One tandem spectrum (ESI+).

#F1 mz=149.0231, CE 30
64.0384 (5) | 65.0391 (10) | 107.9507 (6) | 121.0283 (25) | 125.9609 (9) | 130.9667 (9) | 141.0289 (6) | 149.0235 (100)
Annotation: Composition C8H5O3+; not identified further. Possibly formed in the source. Estimated probability 0.98. It comes off at 0.3 min.
Peaks:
  65.0391: C5H5+ (loss of C3O3)
  121.0283: C7H5O2+ (loss of CO)
  149.0235: C8H5O3+ (precursor)

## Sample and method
Mass spectrometer: Thermo Scientific Q Exactive Plus
MassIVE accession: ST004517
